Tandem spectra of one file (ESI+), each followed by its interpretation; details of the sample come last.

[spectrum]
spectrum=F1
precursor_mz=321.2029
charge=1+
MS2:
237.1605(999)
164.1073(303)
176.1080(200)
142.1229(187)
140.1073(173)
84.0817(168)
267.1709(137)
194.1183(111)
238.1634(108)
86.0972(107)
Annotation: C14H29N2O6+; most likely C14H28N2O6 as [M+H]+. No structure assigned. Observed at 21 s.
Chance of each structure for C14H28N2O6 [M+H]+: CCC(=O)NCCCCCNCC(=O)C(O)C(O)C(O)CO (in silico) 0.20 | none of these 0.80
Assigned peaks: m/z 84.0817 C5H10N+ | m/z 86.0972 C5H12N+ | m/z 140.1073 C8H14NO+ | m/z 142.1229 C8H16NO+ | m/z 164.1073 C10H14NO+ | m/z 176.1080 C11H14NO+ | m/z 194.1183 C11H16NO2+ | m/z 237.1605 C13H21N2O2+ (CH8O4 lost) | m/z 267.1709 C14H23N2O3+ (3 H2O lost)

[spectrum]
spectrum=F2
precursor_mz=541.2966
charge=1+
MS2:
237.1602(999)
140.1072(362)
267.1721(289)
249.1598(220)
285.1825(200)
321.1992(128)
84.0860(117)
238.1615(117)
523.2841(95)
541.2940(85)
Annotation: Level 4: C26H34F2N10O | [M+H]+. Observed at 29 s.
Assigned peaks: m/z 140.1072 C8H14NO+ | m/z 267.1721 C12H20FN6+ | m/z 285.1825 C15H21N6+ | m/z 523.2841 C26H33F2N10+ (H2O lost) | m/z 541.2940 C26H35F2N10O+ (precursor)

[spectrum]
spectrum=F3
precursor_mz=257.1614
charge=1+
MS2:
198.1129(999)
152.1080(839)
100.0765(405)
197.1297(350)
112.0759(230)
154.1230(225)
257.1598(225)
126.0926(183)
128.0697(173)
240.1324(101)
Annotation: C11H21N4O3+; most likely C11H20N4O3 as [M+H]+. No structure assigned. Observed at 33 s.
Assigned peaks: m/z 100.0765 C5H10NO+ | m/z 112.0759 C6H10NO+ | m/z 126.0926 C7H12NO+ | m/z 152.1080 C9H14NO+ | m/z 154.1230 C9H16NO+ | m/z 197.1297 C10H17N2O2+ (CH4N2O lost) | m/z 198.1129 C10H16NO3+ (CH5N3 lost) | m/z 257.1598 C11H21N4O3+ (precursor)

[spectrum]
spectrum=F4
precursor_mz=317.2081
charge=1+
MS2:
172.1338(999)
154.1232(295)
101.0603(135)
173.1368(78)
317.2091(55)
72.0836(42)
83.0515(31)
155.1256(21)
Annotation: C15H29N2O5+; most likely C15H28N2O5 as [M+H]+. No structure assigned. Observed at 84 s.
Chance of each structure for C15H28N2O5 [M+H]+: CCC(O)CC(=O)NC(C(=O)NC(C(=O)O)C(C)C)C(C)C (in silico) 0.12 | none of these 0.88
Assigned peaks: m/z 101.0603 C5H9O2+ | m/z 154.1232 C9H16NO+ | m/z 172.1338 C9H18NO2+ | m/z 317.2091 C15H29N2O5+ (precursor)

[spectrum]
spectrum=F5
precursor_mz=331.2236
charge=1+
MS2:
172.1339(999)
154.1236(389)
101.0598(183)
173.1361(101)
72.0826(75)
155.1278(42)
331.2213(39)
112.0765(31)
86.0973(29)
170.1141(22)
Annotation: C16H31N2O5+; most likely C16H30N2O5 as [M+H]+. No structure assigned. Observed at 158 s.
Assigned peaks: m/z 101.0598 C5H9O2+ | m/z 154.1236 C9H16NO+ | m/z 172.1339 C9H18NO2+ | m/z 331.2213 C16H31N2O5+ (precursor)

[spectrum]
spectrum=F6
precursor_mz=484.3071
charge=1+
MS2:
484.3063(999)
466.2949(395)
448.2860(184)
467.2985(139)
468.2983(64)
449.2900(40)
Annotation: C29H42NO5+; most likely C29H41NO5 as [M+H]+. No structure assigned. Observed at 262 s.
Chance of each structure for C29H41NO5 [M+H]+: CC1CC(=O)C2CC(=O)C3C(C)(CC45OC(=O)CC3(C)C4(C)CCC34CC(C)CC(CN35)O4)C2C1 (in silico) 0.13 | C=C1CC2C(CC(=O)C3C2(C)CC24OC(=O)CC3(C)C2(C)CCC23CC(C)CC(CN24)O3)CC1O 0.06 | none of these 0.81
Assigned peaks: m/z 448.2860 C29H38NO3+ (2 H2O lost) | m/z 466.2949 C29H40NO4+ (H2O lost) | m/z 484.3063 C29H42NO5+ (precursor)

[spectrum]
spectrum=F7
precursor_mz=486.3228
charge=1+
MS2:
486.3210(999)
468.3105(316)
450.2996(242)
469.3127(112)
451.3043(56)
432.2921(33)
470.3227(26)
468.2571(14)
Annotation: Ion formula C29H44NO5+; adduct and structure open. Observed at 281 s.
Assigned peaks: m/z 432.2921 C29H38NO2+ (3 H2O lost) | m/z 450.2996 C29H40NO3+ (2 H2O lost) | m/z 468.3105 C29H42NO4+ (H2O lost) | m/z 486.3210 C29H44NO5+ (precursor)

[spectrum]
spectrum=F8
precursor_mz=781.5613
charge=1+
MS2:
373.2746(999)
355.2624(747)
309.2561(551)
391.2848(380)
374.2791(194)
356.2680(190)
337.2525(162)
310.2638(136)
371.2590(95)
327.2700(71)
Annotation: Ion formula C48H77O8+; adduct and structure open. Observed at 341 s.
Assigned peaks: m/z 327.2700 C23H35O+ | m/z 337.2525 C24H33O+ | m/z 355.2624 C24H35O2+ | m/z 371.2590 C24H35O3+ | m/z 373.2746 C24H37O3+ | m/z 391.2848 C24H39O4+

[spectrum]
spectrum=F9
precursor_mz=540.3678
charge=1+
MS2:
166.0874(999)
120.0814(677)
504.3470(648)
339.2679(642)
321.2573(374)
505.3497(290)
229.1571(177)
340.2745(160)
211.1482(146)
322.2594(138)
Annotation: [M+H]+ of Phe-DCA (C33H49NO5); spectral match. CC(CCC(=O)NC(Cc1ccccc1)C(=O)O)C1CCC2C3CCC4CC(O)CCC4(C)C3CC(O)C12C The isomer Phe-HDCA (CC(CCC(=O)NC(Cc1ccccc1)C(=O)O)C1CCC2C3CC(O)C4CC(O)CCC4(C)C3CCC12C) fits about as well. Observed at 377 s.
Assigned peaks: m/z 120.0814 C8H10N+ | m/z 166.0874 C9H12NO2+ | m/z 211.1482 C16H19+ | m/z 321.2573 C24H33+ | m/z 339.2679 C24H35O+ | m/z 504.3470 C33H46NO3+ (2 H2O lost)

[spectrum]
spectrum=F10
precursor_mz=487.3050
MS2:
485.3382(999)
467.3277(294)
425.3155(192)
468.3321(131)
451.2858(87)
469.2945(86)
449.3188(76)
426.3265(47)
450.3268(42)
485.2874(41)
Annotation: Unassigned. Observed at 380 s.

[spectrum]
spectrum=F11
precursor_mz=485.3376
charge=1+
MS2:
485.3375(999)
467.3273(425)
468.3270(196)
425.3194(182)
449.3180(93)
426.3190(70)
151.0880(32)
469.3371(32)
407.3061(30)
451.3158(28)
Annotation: C29H45N2O4+; most likely C29H44N2O4 as [M+H]+. No structure assigned. Class: Steroids and steroid derivatives. Observed at 381 s.
Chance of each structure for C29H44N2O4 [M+H]+: CC(CCC(=O)Nc1ncccc1O)C1CCC2C3CCC4CC(O)CCC4(C)C3CC(O)C12C (in silico) 0.07 | CC(CCC(=O)Nc1ncccc1O)C1CCC2C3C(O)CC4CC(O)CCC4(C)C3CCC12C (in silico) 0.05 | CC(CCC(=O)Nc1ncccc1O)C1CCC2C3CC(O)C4CC(O)CCC4(C)C3CCC12C (in silico) 0.03 | none of these 0.85
Assigned peaks: m/z 151.0880 C8H11N2O+ | m/z 407.3061 C27H39N2O+ (C2H6O3 lost) | m/z 425.3194 C27H41N2O2+ (C2H4O2 lost) | m/z 449.3180 C29H41N2O2+ (2 H2O lost) | m/z 467.3273 C29H43N2O3+ (H2O lost) | m/z 485.3375 C29H45N2O4+ (precursor)

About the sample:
Organism: Homo sapiens
Instrument: impact
Clinical group: Crohn's disease
Treatment: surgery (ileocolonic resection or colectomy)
Material: feces
Dataset: SEED Grants - IBD Fecal
Keywords: GNPS, IBD, Fecal, Metabolomics
